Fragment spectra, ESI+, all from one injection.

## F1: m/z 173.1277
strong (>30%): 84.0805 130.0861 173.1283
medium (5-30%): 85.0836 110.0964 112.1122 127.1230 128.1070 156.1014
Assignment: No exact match. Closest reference: N-Methyllysine, CNCCCCC(N)C(=O)O ([M+H]+ 161.1285), shifted by +12.0000 (+C). Likely C8H16N2O2, observed as [M+H]+. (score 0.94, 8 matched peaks). Retention time: 7.4 min.
Annotated peaks: 173.1283 = precursor | 156.1014 = C8H14NO2+ | 130.0861 = C6H12NO2+ | 128.1070 = C7H14NO+ | 112.1122 = C7H14N+ | 110.0964 = C7H12N+ | 84.0805 = C5H10N+

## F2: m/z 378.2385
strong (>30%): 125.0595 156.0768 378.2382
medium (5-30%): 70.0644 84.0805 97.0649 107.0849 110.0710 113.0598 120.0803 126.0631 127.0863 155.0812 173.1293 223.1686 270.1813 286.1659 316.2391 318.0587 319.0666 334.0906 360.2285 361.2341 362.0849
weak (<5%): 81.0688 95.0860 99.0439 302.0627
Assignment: Composition C20H32N3O4+; not identified further. Retention time: 8.2 min.
Annotated peaks: 378.2382 = precursor | 360.2285 = C20H30N3O3+ | 270.1813 = C13H24N3O3+ | 223.1686 = C14H23O2+ | 156.0768 = C6H10N3O2+ | 155.0812 = C7H11N2O2+ | 127.0863 = C6H11N2O+ | 125.0595 = C7H9O2+ | 120.0803 = C8H10N+ | 113.0598 = C6H9O2+ | 110.0710 = C5H8N3+ | 107.0849 = C8H11+ | 99.0439 = C5H7O2+ | 97.0649 = C6H9O+ | 95.0860 = C7H11+ | 84.0805 = C5H10N+ | 70.0644 = C4H8N+

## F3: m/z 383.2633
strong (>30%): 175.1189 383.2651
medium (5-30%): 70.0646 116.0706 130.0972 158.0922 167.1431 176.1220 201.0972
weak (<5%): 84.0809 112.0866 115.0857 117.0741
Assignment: C19H35N4O4+; most likely C19H34N4O4 as [M+H]+. No structure assigned. Class: Carboxylic acids and derivatives. Retention time: 7.9 min.
Annotated peaks: 383.2651 = precursor | 201.0972 = C7H13N4O3+ | 175.1189 = C6H15N4O2+ | 167.1431 = C11H19O+ | 158.0922 = C6H12N3O2+ | 130.0972 = C5H12N3O+ | 116.0706 = C5H10NO2+ | 115.0857 = C5H11N2O+ | 112.0866 = C5H10N3+ | 84.0809 = C5H10N+ | 70.0646 = C4H8N+

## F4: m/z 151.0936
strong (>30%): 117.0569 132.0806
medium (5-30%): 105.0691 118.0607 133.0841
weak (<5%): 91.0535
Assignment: Unknown. Retention time: 7.5 min.

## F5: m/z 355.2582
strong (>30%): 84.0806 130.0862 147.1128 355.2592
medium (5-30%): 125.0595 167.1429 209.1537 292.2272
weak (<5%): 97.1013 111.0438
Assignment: Level 3: related to FA 13:1 amide of lysine, with +O -H2 (+13.9793 Da). Formula C19H34N2O4, [M+H]+. Most simply CH2 oxidized to a carbonyl, position undetermined. The scaffold is a hypothesis. Retention time: 8.0 min.
Annotated peaks: 355.2592 = precursor | 292.2272 = C18H30NO2+ | 147.1128 = C6H15N2O2+ | 130.0862 = C6H12NO2+ | 97.1013 = C7H13+ | 84.0806 = C5H10N+

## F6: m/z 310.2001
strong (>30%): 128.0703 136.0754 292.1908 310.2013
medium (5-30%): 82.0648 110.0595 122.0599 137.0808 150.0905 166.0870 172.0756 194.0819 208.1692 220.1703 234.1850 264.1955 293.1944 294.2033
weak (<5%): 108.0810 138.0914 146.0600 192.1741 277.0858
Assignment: Composition C17H28NO4+; not identified further. Retention time: 8.3 min.
Annotated peaks: 310.2013 = precursor | 292.1908 = C17H26NO3+ | 264.1955 = C16H26NO2+ | 234.1850 = C15H24NO+ | 220.1703 = C14H22NO+ | 208.1692 = C13H22NO+ | 194.0819 = C10H12NO3+ | 192.1741 = C13H22N+ | 166.0870 = C9H12NO2+ | 150.0905 = C9H12NO+ | 146.0600 = C9H8NO+ | 138.0914 = C8H12NO+ | 136.0754 = C8H10NO+ | 128.0703 = C6H10NO2+ | 122.0599 = C7H8NO+ | 110.0595 = C6H8NO+ | 108.0810 = C7H10N+ | 82.0648 = C5H8N+

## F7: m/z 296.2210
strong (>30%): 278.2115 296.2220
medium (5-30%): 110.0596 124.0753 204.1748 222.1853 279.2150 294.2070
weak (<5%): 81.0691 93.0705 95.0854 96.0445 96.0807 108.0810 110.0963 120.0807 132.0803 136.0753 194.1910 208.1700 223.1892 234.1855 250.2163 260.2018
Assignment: Composition C17H30NO3+; not identified further. Retention time: 8.3 min.
Annotated peaks: 296.2220 = precursor | 278.2115 = C17H28NO2+ | 250.2163 = C16H28NO+ | 234.1855 = C15H24NO+ | 222.1853 = C14H24NO+ | 208.1700 = C13H22NO+ | 204.1748 = C14H22N+ | 194.1910 = C13H24N+ | 136.0753 = C8H10NO+ | 132.0803 = C9H10N+ | 124.0753 = C7H10NO+ | 120.0807 = C8H10N+ | 110.0963 = C7H12N+ | 110.0596 = C6H8NO+ | 108.0810 = C7H10N+ | 96.0807 = C6H10N+ | 96.0445 = C5H6NO+ | 95.0854 = C7H11+ | 93.0705 = C7H9+ | 81.0691 = C6H9+

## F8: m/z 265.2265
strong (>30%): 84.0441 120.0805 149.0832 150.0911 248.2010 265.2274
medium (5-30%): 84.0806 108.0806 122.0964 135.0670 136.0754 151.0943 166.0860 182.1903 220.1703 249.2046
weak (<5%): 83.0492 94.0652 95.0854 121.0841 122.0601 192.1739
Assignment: C16H29N2O+ fits the precursor and fragments; [M+H]+ of C16H28N2O. Structure not assigned. Retention time: 8.1 min.
Annotated peaks: 265.2274 = precursor | 248.2010 = C16H26NO+ | 220.1703 = C14H22NO+ | 192.1739 = C13H22N+ | 182.1903 = C12H24N+ | 150.0911 = C9H12NO+ | 149.0832 = C9H11NO+• | 136.0754 = C8H10NO+ | 122.0964 = C8H12N+ | 122.0601 = C7H8NO+ | 120.0805 = C8H10N+ | 108.0806 = C7H10N+ | 95.0854 = C7H11+ | 94.0652 = C6H8N+ | 84.0806 = C5H10N+ | 84.0441 = C4H6NO+ | 83.0492 = C5H7O+

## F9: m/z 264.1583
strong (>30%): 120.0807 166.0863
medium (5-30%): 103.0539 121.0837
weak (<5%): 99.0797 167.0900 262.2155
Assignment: Level 2: Phe-C6:0 | C15H21NO3 | [M+H]+ | c1cccc(CC(NC(=O)CCCCC)C(=O)O)c1. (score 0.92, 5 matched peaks). Retention time: 7.9 min.
Annotated peaks: 166.0863 = C9H12NO2+ (piece *NC(Cc1ccccc1)C(=O)O) | 120.0807 = C8H10N+ phenylalanine immonium | 103.0539 = C8H7+ | 99.0797 = C6H11O+ (piece *C(=O)CCCCC)

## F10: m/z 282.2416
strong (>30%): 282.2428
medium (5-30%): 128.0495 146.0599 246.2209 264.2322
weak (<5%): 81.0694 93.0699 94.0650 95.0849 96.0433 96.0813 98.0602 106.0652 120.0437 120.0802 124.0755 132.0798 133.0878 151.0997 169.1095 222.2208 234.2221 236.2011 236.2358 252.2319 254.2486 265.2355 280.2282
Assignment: Composition C17H32NO2+; not identified further. Retention time: 7.7 min.
Annotated peaks: 282.2428 = precursor | 264.2322 = C17H30NO+ | 252.2319 = C16H30NO+ | 246.2209 = C17H28N+ | 236.2011 = C15H26NO+ | 234.2221 = C16H28N+ | 222.2208 = C15H28N+ | 151.0997 = C9H13NO+• | 132.0798 = C9H10N+ | 124.0755 = C7H10NO+ | 120.0802 = C8H10N+ | 106.0652 = C7H8N+ | 98.0602 = C5H8NO+ | 96.0813 = C6H10N+ | 96.0433 = C5H6NO+ | 95.0849 = C7H11+ | 94.0650 = C6H8N+ | 93.0699 = C7H9+ | 81.0694 = C6H9+

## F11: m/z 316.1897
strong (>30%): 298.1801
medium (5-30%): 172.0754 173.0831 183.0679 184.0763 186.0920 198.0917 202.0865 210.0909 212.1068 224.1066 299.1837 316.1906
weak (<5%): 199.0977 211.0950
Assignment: C19H26NO3+; most likely C19H25NO3 as [M+H]+. No structure assigned. Retention time: 8.2 min.
Annotated peaks: 316.1906 = precursor | 298.1801 = C19H24NO2+ | 212.1068 = C14H14NO+ | 202.0865 = C12H12NO2+ | 198.0917 = C13H12NO+ | 186.0920 = C12H12NO+ | 184.0763 = C12H10NO+ | 173.0831 = C11H11NO+• | 172.0754 = C11H10NO+

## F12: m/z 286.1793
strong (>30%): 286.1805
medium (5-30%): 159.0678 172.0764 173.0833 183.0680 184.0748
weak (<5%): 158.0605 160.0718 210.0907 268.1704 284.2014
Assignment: C18H24NO2+; most likely C18H23NO2 as [M+H]+. No structure assigned. Class: Quinolines and derivatives. Retention time: 8.2 min.
Ranked candidates for C18H23NO2 [M+H]+: CCCCCCC(=O)CCc1cc(=O)c2ccccc2[nH]1 (in silico) 0.15 | 3-methyl-2-octanoyl-1H-quinolin-4-one, CCCCCCCC(=O)c1[nH]c2ccccc2c(=O)c1C 0.06 | CC(=O)CCCCCCCc1cc(=O)c2ccccc2[nH]1 0.03 | something else 0.76
Annotated peaks: 286.1805 = precursor | 184.0748 = C12H10NO+ | 183.0680 = C12H9NO+• | 173.0833 = C11H11NO+• | 172.0764 = C11H10NO+ | 159.0678 = C10H9NO+• | 158.0605 = C10H8NO+

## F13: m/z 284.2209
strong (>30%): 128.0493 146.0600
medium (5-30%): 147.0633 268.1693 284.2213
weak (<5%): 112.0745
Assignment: Not annotated. Retention time: 7.3 min.

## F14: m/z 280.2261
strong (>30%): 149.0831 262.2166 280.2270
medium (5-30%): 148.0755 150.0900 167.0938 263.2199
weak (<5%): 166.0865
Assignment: C17H30NO2+; most likely C17H29NO2 as [M+H]+. No structure assigned. Retention time: 8.3 min.
Annotated peaks: 280.2270 = precursor | 262.2166 = C17H28NO+ | 167.0938 = C9H13NO2+• | 166.0865 = C9H12NO2+ | 149.0831 = C9H11NO+• | 148.0755 = C9H10NO+

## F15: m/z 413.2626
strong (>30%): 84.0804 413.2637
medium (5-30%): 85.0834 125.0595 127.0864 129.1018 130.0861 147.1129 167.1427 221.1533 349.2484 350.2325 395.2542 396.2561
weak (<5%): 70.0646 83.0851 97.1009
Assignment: C21H37N2O6+; most likely C21H36N2O6 as [M+H]+. No structure assigned. Class: Carboxylic acids and derivatives. Retention time: 7.6 min.
Annotated peaks: 413.2637 = precursor | 395.2542 = C21H35N2O5+ | 350.2325 = C20H32NO4+ | 349.2484 = C20H33N2O3+ | 221.1533 = C14H21O2+ | 167.1427 = C11H19O+ | 147.1129 = C6H15N2O2+ | 130.0861 = C6H12NO2+ | 129.1018 = C6H13N2O+ | 127.0864 = C6H11N2O+ | 125.0595 = C7H9O2+ | 97.1009 = C7H13+ | 84.0804 = C5H10N+ | 83.0851 = C6H11+ | 70.0646 = C4H8N+

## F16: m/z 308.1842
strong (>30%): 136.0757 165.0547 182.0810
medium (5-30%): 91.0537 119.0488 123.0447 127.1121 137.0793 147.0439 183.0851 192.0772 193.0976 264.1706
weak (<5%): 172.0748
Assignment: Tyr-C8:0, C17H25NO4, [M+H]+, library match (level 2). SMILES CCCCCCCC(=O)NC(Cc1ccc(O)cc1)C(=O)O. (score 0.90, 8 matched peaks). Retention time: 8.1 min.
Annotated peaks: 182.0810 = C9H12NO3+ (piece *NC(Cc1ccc(O)cc1)C(=O)O) | 165.0547 = C9H9O3+ (piece *C(Cc1ccc(O)cc1)C(=O)O) | 147.0439 = C9H7O2+ | 136.0757 = C8H10NO+ tyrosine immonium | 127.1121 = C8H15O+ (piece *C(=O)CCCCCCC) | 123.0447 = C7H7O2+ | 119.0488 = C8H7O+ | 91.0537 = C7H7+ benzyl/tropylium

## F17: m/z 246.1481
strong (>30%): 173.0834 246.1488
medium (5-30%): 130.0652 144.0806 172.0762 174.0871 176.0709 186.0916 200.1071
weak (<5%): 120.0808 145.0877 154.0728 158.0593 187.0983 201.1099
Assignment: C15H20NO2+; most likely C15H19NO2 as [M+H]+. No structure assigned. Class: Quinolines and derivatives. Retention time: 8.1 min.
Annotated peaks: 246.1488 = precursor | 200.1071 = C13H14NO+ | 186.0916 = C12H12NO+ | 176.0709 = C10H10NO2+ | 173.0834 = C11H11NO+• | 172.0762 = C11H10NO+ | 158.0593 = C10H8NO+ | 144.0806 = C10H10N+ | 130.0652 = C9H8N+ | 120.0808 = C8H10N+

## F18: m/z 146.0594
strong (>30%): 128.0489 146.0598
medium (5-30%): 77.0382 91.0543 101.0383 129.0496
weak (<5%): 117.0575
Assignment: Composition C9H8NO+; not identified further. Retention time: 7.5 min.
Annotated peaks: 146.0598 = precursor | 128.0489 = C9H6N+ | 101.0383 = C8H5+ | 91.0543 = C7H7+ | 77.0382 = C6H5+

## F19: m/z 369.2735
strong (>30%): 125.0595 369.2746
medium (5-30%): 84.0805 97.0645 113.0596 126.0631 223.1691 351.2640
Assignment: C20H37N2O4+; most likely C20H36N2O4 as [M+H]+. No structure assigned. Retention time: 8.2 min.
Annotated peaks: 369.2746 = precursor | 351.2640 = C20H35N2O3+ | 223.1691 = C14H23O2+ | 125.0595 = C7H9O2+ | 113.0596 = C6H9O2+ | 97.0645 = C6H9O+ | 84.0805 = C5H10N+

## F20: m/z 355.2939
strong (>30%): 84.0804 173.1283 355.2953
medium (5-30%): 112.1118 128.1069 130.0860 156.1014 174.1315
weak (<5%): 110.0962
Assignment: Composition C20H39N2O3+; not identified further. Class: Carboxylic acids and derivatives. Retention time: 7.4 min.
Annotated peaks: 355.2953 = precursor | 173.1283 = C8H17N2O2+ | 156.1014 = C8H14NO2+ | 130.0860 = C6H12NO2+ | 128.1069 = C7H14NO+ | 112.1118 = C7H14N+ | 110.0962 = C7H12N+ | 84.0804 = C5H10N+

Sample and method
Organism: Burkholderia thailandensis
Instrument: impact II
Material: bacterial culture extract
